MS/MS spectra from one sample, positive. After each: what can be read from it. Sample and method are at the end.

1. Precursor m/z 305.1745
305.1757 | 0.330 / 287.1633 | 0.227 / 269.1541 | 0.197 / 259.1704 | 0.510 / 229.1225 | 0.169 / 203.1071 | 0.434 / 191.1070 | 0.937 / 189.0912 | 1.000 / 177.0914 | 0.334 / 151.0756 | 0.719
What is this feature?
Tentative composition C18H25O4+. Confidence 0.69. RT = 4.5 min.
Fragment ions: 151.0756 = C9H11O2+ | 177.0914 = C11H13O2+ | 189.0912 = C12H13O2+ | 191.1070 = C12H15O2+ | 203.1071 = C13H15O2+ | 229.1225 = C15H17O2+ | 259.1704 = C17H23O2+ | 269.1541 = C18H21O2+ | 305.1757 = precursor

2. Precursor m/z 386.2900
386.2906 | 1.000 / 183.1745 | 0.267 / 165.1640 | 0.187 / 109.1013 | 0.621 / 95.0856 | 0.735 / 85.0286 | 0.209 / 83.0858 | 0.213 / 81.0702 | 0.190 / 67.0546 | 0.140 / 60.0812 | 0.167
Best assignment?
Ion formula C21H40NO5+; adduct and structure open. Confidence 1.00. RT = 5.0 min.
Fragment ions: 60.0812 = C3H10N+ | 67.0546 = C5H7+ | 81.0702 = C6H9+ | 83.0858 = C6H11+ | 85.0286 = C4H5O2+ | 95.0856 = C7H11+ | 109.1013 = C8H13+ | 165.1640 = C12H21+ | 183.1745 = C12H23O+ | 386.2906 = precursor

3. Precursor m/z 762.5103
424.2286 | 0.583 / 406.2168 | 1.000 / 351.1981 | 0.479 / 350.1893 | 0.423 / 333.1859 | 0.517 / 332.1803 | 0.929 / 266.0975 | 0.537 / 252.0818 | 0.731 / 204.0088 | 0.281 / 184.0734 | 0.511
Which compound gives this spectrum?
The ion is best explained as C43H73NO8P+. RT = 7.8 min.
Fragment ions: 184.0734 = C5H15NO4P+ | 252.0818 = C19H10N+ | 266.0975 = C20H12N+ | 333.1859 = C23H25O2+ | 350.1893 = C19H29NO3P+ | 351.1981 = C26H25N+• | 406.2168 = C29H28NO+

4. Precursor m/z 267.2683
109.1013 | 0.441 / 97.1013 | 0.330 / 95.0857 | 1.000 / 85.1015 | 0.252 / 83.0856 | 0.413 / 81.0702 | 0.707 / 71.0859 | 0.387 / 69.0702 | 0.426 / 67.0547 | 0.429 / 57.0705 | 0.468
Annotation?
Ion formula C18H35O+; adduct and structure open. Class: Fatty Acyls. Confidence 1.00. RT = 8.3 min.
Fragment ions: 57.0705 = C4H9+ | 67.0547 = C5H7+ | 69.0702 = C5H9+ | 71.0859 = C5H11+ | 81.0702 = C6H9+ | 83.0856 = C6H11+ | 85.1015 = C6H13+ | 95.0857 = C7H11+ | 97.1013 = C7H13+ | 109.1013 = C8H13+

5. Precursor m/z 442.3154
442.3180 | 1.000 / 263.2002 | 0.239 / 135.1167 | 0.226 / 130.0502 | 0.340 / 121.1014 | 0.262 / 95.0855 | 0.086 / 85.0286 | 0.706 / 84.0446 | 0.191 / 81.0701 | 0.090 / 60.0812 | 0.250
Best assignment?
CAR 17:2;O2, C24H43NO6, [M+H]+; acylcarnitine by its class-specific fragments. Only the carbons, unsaturation and extra oxygens of the chain are known. RT = 4.9 min.
Fragment ions: 60.0812 = C3H10N+ | 81.0701 = C6H9+ | 84.0446 = C4H6NO+ | 85.0286 = C4H5O2+ | 95.0855 = C7H11+ | 121.1014 = C9H13+ | 130.0502 = C5H8NO3+ | 135.1167 = C10H15+ | 263.2002 = C17H27O2+ | 442.3180 = precursor

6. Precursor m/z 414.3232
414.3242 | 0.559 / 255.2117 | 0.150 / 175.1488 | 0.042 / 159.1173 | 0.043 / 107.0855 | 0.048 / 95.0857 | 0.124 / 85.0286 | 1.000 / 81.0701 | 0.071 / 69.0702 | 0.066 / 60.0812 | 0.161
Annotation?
acylcarnitine; CAR 16:1;O; C23H43NO5; [M+H]+. Only the carbons, unsaturation and extra oxygens of the chain are known. RT = 4.7 min.
Fragment ions: 60.0812 = C3H10N+ | 69.0702 = C5H9+ | 81.0701 = C6H9+ | 85.0286 = C4H5O2+ | 95.0857 = C7H11+ | 107.0855 = C8H11+ | 159.1173 = C12H15+ | 175.1488 = C13H19+ | 414.3242 = precursor

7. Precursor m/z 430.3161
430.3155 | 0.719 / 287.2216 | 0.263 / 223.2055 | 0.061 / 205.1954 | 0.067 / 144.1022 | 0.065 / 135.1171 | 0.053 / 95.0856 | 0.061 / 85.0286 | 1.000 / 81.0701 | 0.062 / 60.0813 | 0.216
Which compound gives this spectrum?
CAR 16:1;O2, C23H43NO6, [M+H]+; acylcarnitine by its class-specific fragments. The places of the oxygens and of any double bond are not determined. RT = 4.9 min.
Fragment ions: 60.0813 = C3H10N+ | 81.0701 = C6H9+ | 85.0286 = C4H5O2+ | 95.0856 = C7H11+ | 135.1171 = C10H15+ | 144.1022 = C7H14NO2+ | 205.1954 = C15H25+ | 223.2055 = C15H27O+ | 287.2216 = C16H31O4+ | 430.3155 = precursor

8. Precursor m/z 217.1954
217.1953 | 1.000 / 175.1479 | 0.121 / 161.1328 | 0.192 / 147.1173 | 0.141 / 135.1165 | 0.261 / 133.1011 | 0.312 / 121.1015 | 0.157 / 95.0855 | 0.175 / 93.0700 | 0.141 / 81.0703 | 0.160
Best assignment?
Ion formula C16H25+; adduct and structure open. Confidence 1.00. RT = 6.6 min.
Fragment ions: 81.0703 = C6H9+ | 93.0700 = C7H9+ | 95.0855 = C7H11+ | 121.1015 = C9H13+ | 133.1011 = C10H13+ | 135.1165 = C10H15+ | 147.1173 = C11H15+ | 161.1328 = C12H17+ | 175.1479 = C13H19+ | 217.1953 = precursor

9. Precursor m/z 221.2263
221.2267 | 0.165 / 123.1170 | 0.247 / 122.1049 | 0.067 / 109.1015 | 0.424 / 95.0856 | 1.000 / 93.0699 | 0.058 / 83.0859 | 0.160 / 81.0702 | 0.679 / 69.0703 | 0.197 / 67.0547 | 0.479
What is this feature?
Ion formula C16H29+; adduct and structure open. Confidence 1.00. RT = 7.7 min.
Fragment ions: 67.0547 = C5H7+ | 69.0703 = C5H9+ | 81.0702 = C6H9+ | 83.0859 = C6H11+ | 93.0699 = C7H9+ | 95.0856 = C7H11+ | 109.1015 = C8H13+ | 123.1170 = C9H15+ | 221.2267 = precursor

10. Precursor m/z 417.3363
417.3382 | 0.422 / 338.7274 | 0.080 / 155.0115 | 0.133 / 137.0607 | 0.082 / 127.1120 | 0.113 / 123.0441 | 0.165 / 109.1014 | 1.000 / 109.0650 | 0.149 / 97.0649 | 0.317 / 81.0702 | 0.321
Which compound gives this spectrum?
Likely formula C27H44O3 ([M+H]+, ion C27H45O3+). Class: Steroids and steroid derivatives. Confidence 0.94. RT = 7.0 min.
Fragment ions: 81.0702 = C6H9+ | 97.0649 = C6H9O+ | 109.0650 = C7H9O+ | 109.1014 = C8H13+ | 123.0441 = C7H7O2+ | 127.1120 = C8H15O+ | 137.0607 = C8H9O2+ | 417.3382 = precursor
Structure candidates for C27H44O3 [M+H]+, most likely first: 20,22-Dihydroxycholest-4-en-3-one, CC(C)CCC(O)C(C)(O)C1CCC2C3CCC4=CC(=O)CCC4(C)C3CCC21C (10%) | CC(C(O)CCC(C)(C)O)C1CCC2C3CCC4=CC(=O)CCC4(C)C3CCC12C (7%) | CC(CCCC(C)(O)CO)C1CCC2C3CCC4=CC(=O)CCC4(C)C3CCC12C (6%) | not listed (77%)

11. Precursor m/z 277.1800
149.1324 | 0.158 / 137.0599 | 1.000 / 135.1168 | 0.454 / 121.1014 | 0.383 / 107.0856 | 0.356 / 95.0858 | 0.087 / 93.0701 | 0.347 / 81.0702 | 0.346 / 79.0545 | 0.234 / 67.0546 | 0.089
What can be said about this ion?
Ion formula C17H25O3+; adduct and structure open. Confidence 1.00. RT = 5.9 min.
Fragment ions: 67.0546 = C5H7+ | 79.0545 = C6H7+ | 81.0702 = C6H9+ | 93.0701 = C7H9+ | 95.0858 = C7H11+ | 107.0856 = C8H11+ | 121.1014 = C9H13+ | 135.1168 = C10H15+ | 137.0599 = C8H9O2+ | 149.1324 = C11H17+

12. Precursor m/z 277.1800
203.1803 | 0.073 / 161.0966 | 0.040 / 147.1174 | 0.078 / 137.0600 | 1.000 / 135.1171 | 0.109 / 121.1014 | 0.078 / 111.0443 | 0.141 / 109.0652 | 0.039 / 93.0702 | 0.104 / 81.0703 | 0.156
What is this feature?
Ion formula C17H25O3+; adduct and structure open. Confidence 1.00. RT = 5.0 min.
Fragment ions: 81.0703 = C6H9+ | 93.0702 = C7H9+ | 111.0443 = C6H7O2+ | 121.1014 = C9H13+ | 135.1171 = C10H15+ | 137.0600 = C8H9O2+ | 147.1174 = C11H15+ | 161.0966 = C11H13O+ | 203.1803 = C15H23+

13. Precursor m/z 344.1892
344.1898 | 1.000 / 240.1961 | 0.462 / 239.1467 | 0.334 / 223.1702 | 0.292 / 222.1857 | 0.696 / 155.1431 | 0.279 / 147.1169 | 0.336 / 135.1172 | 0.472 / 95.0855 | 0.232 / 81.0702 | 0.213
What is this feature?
Ion formula C17H30NO4S+; adduct and structure open. Confidence 0.91. RT = 4.8 min.
Fragment ions: 81.0702 = C6H9+ | 95.0855 = C7H11+ | 135.1172 = C10H15+ | 147.1169 = C11H15+ | 155.1431 = C10H19O+ | 222.1857 = C14H24NO+ | 223.1702 = C14H23O2+ | 239.1467 = C14H23OS+ | 240.1961 = C14H26NO2+ | 344.1898 = precursor

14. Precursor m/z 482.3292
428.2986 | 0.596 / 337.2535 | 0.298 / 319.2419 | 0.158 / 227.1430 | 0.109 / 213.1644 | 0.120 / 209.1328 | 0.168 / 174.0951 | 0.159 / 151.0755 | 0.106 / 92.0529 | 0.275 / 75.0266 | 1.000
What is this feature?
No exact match. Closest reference: Met-CA, CSCCC(NC(=O)CCC(C)C1CCC2C3C(O)CC4CC(O)CCC4(C)C3CC(O)C12C)C(=O)O ([M+H]+ 540.3353), shifted by -58.0055 (-C2H2O2). That gives C27H47NO4S ([M+H]+). The link is tentative. RT = 5.1 min.
Fragment ions: 75.0266 = C3H7S+ | 92.0529 = C3H10NS+ | 174.0951 = C8H16NOS+ | 209.1328 = C16H17+ | 213.1644 = C16H21+ | 227.1430 = C16H19O+ | 319.2419 = C24H31+ | 337.2535 = C24H33O+ | 428.2986 = C27H42NOS+

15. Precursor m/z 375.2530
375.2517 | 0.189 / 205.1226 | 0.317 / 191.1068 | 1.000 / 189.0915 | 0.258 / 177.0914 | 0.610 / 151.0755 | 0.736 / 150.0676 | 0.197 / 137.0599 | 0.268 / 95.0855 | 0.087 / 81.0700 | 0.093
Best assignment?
Ion formula C23H35O4+; adduct and structure open. Confidence 1.00. RT = 6.5 min.
Fragment ions: 81.0700 = C6H9+ | 95.0855 = C7H11+ | 137.0599 = C8H9O2+ | 150.0676 = C9H10O2+• | 151.0755 = C9H11O2+ | 177.0914 = C11H13O2+ | 189.0915 = C12H13O2+ | 191.1068 = C12H15O2+ | 205.1226 = C13H17O2+ | 375.2517 = precursor

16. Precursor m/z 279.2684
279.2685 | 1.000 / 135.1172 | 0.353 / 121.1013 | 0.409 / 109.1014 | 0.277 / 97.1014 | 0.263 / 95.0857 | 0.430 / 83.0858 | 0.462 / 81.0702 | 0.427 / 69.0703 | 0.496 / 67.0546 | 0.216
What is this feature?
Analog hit: FA 16:1 | [M+H-H2O]+ | delta +42.0470 | +C3H6. Ion formula C19H35O+. Suggests C3H6 more (longer chain). RT = 8.1 min.
Fragment ions: 67.0546 = C5H7+ | 69.0703 = C5H9+ | 81.0702 = C6H9+ | 83.0858 = C6H11+ | 95.0857 = C7H11+ | 97.1014 = C7H13+ | 109.1014 = C8H13+ | 121.1013 = C9H13+ | 135.1172 = C10H15+ | 279.2685 = precursor

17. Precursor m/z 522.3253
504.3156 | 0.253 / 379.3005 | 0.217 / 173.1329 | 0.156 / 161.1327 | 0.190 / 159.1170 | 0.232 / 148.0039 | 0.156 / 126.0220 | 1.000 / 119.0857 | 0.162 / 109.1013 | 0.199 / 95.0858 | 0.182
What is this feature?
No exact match. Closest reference: (((3a,4b,7a)-3,4,7-trihydroxy-24-oxocholan-24-yl)amino)ethanesulfonic acid, CC(CCC(=O)NCCS(=O)(=O)O)C1CCC2C3C(O)CC4C(O)C(O)CCC4(C)C3CCC12C ([M+H-2H2O]+ 480.2778), shifted by +42.0470 (+C3H6). That gives C29H48NO5S+. The scaffold is a hypothesis. RT = 4.5 min.
Fragment ions: 95.0858 = C7H11+ | 109.1013 = C8H13+ | 119.0857 = C9H11+ | 126.0220 = C2H8NO3S+ | 159.1170 = C12H15+ | 161.1327 = C12H17+ | 173.1329 = C13H17+ | 379.3005 = C27H39O+

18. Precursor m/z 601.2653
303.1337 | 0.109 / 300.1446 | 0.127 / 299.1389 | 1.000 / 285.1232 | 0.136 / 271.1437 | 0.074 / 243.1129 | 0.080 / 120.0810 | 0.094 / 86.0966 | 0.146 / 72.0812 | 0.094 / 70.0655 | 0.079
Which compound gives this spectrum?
Ion formula C33H37N4O7+; adduct and structure open. Class: Tetrapyrroles and derivatives. Confidence 0.95. RT = 4.8 min.
Fragment ions: 70.0655 = C4H8N+ | 72.0812 = C4H10N+ | 86.0966 = C5H12N+ | 120.0810 = C8H10N+ | 243.1129 = C14H15N2O2+ | 271.1437 = C16H19N2O2+ | 285.1232 = C16H17N2O3+ | 299.1389 = C17H19N2O3+ | 303.1337 = C16H19N2O4+

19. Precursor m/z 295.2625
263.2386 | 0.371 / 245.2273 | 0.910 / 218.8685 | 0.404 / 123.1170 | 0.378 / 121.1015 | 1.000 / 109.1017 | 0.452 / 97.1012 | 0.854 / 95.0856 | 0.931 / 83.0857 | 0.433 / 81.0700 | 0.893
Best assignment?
Ion formula C19H35O2+; adduct and structure open. Class: Fatty Acyls. Confidence 1.00. RT = 7.4 min.
Fragment ions: 81.0700 = C6H9+ | 83.0857 = C6H11+ | 95.0856 = C7H11+ | 97.1012 = C7H13+ | 109.1017 = C8H13+ | 121.1015 = C9H13+ | 123.1170 = C9H15+ | 245.2273 = C18H29+

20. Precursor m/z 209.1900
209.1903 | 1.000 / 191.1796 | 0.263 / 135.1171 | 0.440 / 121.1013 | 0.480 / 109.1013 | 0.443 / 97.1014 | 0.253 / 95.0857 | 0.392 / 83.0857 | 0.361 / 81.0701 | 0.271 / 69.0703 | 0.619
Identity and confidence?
Ion formula C14H25O+; adduct and structure open. Class: Fatty Acyls. Confidence 1.00. RT = 6.4 min.
Fragment ions: 69.0703 = C5H9+ | 81.0701 = C6H9+ | 83.0857 = C6H11+ | 95.0857 = C7H11+ | 97.1014 = C7H13+ | 109.1013 = C8H13+ | 121.1013 = C9H13+ | 135.1171 = C10H15+ | 191.1796 = C14H23+ | 209.1903 = precursor

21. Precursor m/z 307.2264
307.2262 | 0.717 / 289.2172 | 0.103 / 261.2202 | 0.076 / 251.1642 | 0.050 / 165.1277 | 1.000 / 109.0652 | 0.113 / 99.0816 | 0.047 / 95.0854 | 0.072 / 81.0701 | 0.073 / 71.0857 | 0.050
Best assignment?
Ion formula C19H31O3+; adduct and structure open. Confidence 0.95. RT = 6.1 min.
Fragment ions: 71.0857 = C5H11+ | 81.0701 = C6H9+ | 95.0854 = C7H11+ | 99.0816 = C6H11O+ | 109.0652 = C7H9O+ | 165.1277 = C11H17O+ | 251.1642 = C15H23O3+ | 289.2172 = C19H29O2+ | 307.2262 = precursor

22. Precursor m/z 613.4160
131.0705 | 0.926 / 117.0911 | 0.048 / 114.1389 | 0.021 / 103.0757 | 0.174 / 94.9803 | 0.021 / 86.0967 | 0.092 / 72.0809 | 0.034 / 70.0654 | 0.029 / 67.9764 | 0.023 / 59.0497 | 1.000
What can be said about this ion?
Ion formula C30H61O12+; adduct and structure open. This ion alone may not settle the call. Confidence 0.97. RT = 5.3 min.
Fragment ions: 59.0497 = C3H7O+ | 103.0757 = C5H11O2+ | 117.0911 = C6H13O2+ | 131.0705 = C6H11O3+

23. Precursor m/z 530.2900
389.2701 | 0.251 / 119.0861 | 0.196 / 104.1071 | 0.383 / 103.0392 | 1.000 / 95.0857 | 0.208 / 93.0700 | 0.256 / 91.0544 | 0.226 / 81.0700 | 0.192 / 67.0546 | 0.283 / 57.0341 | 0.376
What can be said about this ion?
Ion formula C26H45NO8P+; adduct and structure open. Class: Glycerophospholipids. Confidence 0.92. RT = 6.2 min.
Fragment ions: 57.0341 = C3H5O+ | 67.0546 = C5H7+ | 81.0700 = C6H9+ | 91.0544 = C7H7+ | 93.0700 = C7H9+ | 95.0857 = C7H11+ | 103.0392 = C4H7O3+ | 104.1071 = C5H14NO+ | 119.0861 = C9H11+ | 389.2701 = C24H37O4+

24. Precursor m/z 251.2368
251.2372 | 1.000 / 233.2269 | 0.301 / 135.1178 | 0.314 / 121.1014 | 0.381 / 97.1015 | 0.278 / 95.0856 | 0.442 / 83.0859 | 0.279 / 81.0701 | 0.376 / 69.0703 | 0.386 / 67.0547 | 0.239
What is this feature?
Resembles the [M+H-H2O]+ spectrum of FA 18:1 (m/z 265.2526); the precursor differs by -CH2. That gives C17H31O+. The formula is firmer than the structure. RT = 7.5 min.
Fragment ions: 67.0547 = C5H7+ | 69.0703 = C5H9+ | 81.0701 = C6H9+ | 83.0859 = C6H11+ | 95.0856 = C7H11+ | 97.1015 = C7H13+ | 121.1014 = C9H13+ | 135.1178 = C10H15+ | 233.2269 = C17H29+ | 251.2372 = precursor

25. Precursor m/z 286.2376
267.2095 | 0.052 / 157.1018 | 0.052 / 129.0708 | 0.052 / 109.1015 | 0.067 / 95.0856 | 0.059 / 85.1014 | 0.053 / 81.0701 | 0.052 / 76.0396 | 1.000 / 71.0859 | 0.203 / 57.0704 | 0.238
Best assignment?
C16H31NO3, [M+H]+: Gly-C14:0 or an isomer (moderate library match). CCCCCCCCCCCCCC(=O)NCC(=O)O The spectrum does not place double bonds or branches. Class: Organic acids and derivatives > Carboxylic acids and derivatives. RT = 6.6 min.
Fragment ions: 57.0704 = C4H9+ | 71.0859 = C5H11+ | 76.0396 = C2H6NO2+ | 81.0701 = C6H9+ | 85.1014 = C6H13+ | 95.0856 = C7H11+ | 109.1015 = C8H13+

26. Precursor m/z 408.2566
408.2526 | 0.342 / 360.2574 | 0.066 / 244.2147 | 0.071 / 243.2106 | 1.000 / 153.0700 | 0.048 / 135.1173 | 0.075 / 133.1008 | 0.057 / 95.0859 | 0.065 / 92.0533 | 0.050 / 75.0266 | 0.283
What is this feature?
Level 4: C23H37NO3S | [M+H]+. RT = 5.8 min.
Fragment ions: 75.0266 = C3H7S+ | 92.0533 = C3H10NS+ | 95.0859 = C7H11+ | 133.1008 = C10H13+ | 135.1173 = C10H15+ | 153.0700 = C12H9+ | 243.2106 = C18H27+ | 408.2526 = precursor

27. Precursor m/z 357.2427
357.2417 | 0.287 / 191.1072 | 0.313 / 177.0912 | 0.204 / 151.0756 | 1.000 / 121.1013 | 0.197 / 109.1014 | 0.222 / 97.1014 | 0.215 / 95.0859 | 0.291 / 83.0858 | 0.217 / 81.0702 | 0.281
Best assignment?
Ion formula C23H33O3+; adduct and structure open. Confidence 1.00. RT = 6.5 min.
Fragment ions: 81.0702 = C6H9+ | 83.0858 = C6H11+ | 95.0859 = C7H11+ | 97.1014 = C7H13+ | 109.1014 = C8H13+ | 121.1013 = C9H13+ | 151.0756 = C9H11O2+ | 177.0912 = C11H13O2+ | 191.1072 = C12H15O2+ | 357.2417 = precursor

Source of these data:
Sample origin: Mus musculus
MS platform: Q Exactive
This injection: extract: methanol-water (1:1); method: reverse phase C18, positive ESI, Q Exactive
Title: ABX 3D Mouse Plates 1-16
Repository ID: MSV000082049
